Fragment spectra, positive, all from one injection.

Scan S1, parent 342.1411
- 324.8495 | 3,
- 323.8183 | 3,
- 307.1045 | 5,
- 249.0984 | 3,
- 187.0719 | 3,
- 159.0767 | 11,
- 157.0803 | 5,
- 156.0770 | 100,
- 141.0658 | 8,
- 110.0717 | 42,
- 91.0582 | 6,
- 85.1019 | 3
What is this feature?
Ion C13H20N5O6+, likely [M+H]+ of C13H19N5O6; structure open. Estimated probability 1.00. Eluted at 1.5 min.
Structure candidates for C13H19N5O6 [M+H]+, most likely first: NCC(=O)NC(CCC(=O)O)C(=O)NC(Cc1cnc[nH]1)C(=O)O 0.46; not listed 0.54
Fragment ions: 110.0717 C5H8N3+; 141.0658 C6H9N2O2+; 156.0770 C6H10N3O2+; 159.0767 C6H11N2O3+; 307.1045 C13H15N4O5+

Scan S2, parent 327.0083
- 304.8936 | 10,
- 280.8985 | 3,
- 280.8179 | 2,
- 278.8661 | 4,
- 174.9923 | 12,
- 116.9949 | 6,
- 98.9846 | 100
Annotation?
The ion is C9H19Cl3O4P+. Estimated probability 0.97. Eluted at 2.0 min.

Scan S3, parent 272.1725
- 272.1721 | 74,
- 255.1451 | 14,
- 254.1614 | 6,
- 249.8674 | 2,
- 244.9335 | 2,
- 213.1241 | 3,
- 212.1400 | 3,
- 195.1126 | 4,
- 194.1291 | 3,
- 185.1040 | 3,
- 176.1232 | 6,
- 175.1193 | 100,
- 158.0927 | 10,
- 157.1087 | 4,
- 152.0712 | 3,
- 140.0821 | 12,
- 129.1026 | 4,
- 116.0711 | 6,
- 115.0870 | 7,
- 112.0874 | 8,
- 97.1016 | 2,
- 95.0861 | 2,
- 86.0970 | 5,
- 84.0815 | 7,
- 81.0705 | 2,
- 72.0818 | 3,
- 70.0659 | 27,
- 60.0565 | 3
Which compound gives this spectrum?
Level 3: C11H21N5O3 | [M+H]+ | Prolylarginine or isomer | N=C(N)NCCCC(NC(=O)C1CCCN1)C(=O)O. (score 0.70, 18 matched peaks). Eluted at 2.3 min.
Fragment ions: 70.0659 C4H8N+; 72.0818 C4H10N+; 84.0815 C5H10N+; 112.0874 C5H10N3+; 115.0870 C5H11N2O+; 116.0711 C5H10NO2+; 140.0821 C6H10N3O+; 157.1087 C6H13N4O+; 158.0927 C6H12N3O2+; 175.1193 C6H15N4O2+; 194.1291 C10H16N3O+; 213.1241 C10H17N2O3+; 254.1614 C11H20N5O2+; 255.1451 C11H19N4O3+; 272.1721 C11H22N5O3+ (precursor)

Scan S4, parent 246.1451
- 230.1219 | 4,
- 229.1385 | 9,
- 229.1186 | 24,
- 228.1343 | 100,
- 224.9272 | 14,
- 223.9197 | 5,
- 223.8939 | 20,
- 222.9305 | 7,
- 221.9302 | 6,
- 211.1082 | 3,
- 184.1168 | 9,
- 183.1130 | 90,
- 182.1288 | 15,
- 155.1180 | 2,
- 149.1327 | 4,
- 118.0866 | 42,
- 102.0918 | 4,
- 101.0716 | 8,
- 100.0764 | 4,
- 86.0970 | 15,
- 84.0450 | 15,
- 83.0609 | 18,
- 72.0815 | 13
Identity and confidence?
Ion C10H20N3O4+, likely [M+H]+ of C10H19N3O4; structure open. Estimated probability 0.95. Eluted at 1.2 min.
Structure candidates for C10H19N3O4 [M+H]+, most likely first: Glutaminyl-Valine, CC(C)C(NC(=O)C(N)CCC(N)=O)C(=O)O 0.45; not listed 0.55
Fragment ions: 72.0815 C4H10N+; 83.0609 C4H7N2+; 84.0450 C4H6NO+; 86.0970 C5H12N+; 101.0716 C4H9N2O+; 102.0918 C5H12NO+; 118.0866 C5H12NO2+; 182.1288 C9H16N3O+; 183.1130 C9H15N2O2+; 228.1343 C10H18N3O3+; 229.1186 C10H17N2O4+

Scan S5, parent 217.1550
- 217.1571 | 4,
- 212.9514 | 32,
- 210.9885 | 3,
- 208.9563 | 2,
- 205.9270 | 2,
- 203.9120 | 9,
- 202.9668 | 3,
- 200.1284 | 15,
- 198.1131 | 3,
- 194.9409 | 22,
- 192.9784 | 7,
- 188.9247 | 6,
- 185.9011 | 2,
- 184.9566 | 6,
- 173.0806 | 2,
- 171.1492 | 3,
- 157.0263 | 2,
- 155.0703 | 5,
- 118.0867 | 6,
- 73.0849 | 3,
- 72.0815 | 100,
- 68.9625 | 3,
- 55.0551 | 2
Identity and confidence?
Ion C10H21N2O3+, likely [M+H]+ of C10H20N2O3; structure open. Likely class: Carboxylic acids and derivatives. Estimated probability 0.98. Eluted at 2.2 min.
Structure candidates for C10H20N2O3 [M+H]+, most likely first: Valylvaline, CC(C)C(N)C(=O)NC(C(=O)O)C(C)C 0.30; 2-(2-aminopentanoylamino)-3-methylbutanoic acid, CCCC(N)C(=O)NC(C(=O)O)C(C)C 0.11; 2-[[(2S)-2-amino-3-methylbutanoyl]amino]pentanoic acid, CCCC(NC(=O)C(N)C(C)C)C(=O)O 0.06; not listed 0.53
Fragment ions: 72.0815 C4H10N+; 118.0867 C5H12NO2+; 200.1284 C10H18NO3+; 217.1571 C10H21N2O3+ (precursor)

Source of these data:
Source: Mus musculus
Acquired on: Q Exactive Plus
Material: cells
Strain: Neuro-2a
Treatment: acetamiprid
Title: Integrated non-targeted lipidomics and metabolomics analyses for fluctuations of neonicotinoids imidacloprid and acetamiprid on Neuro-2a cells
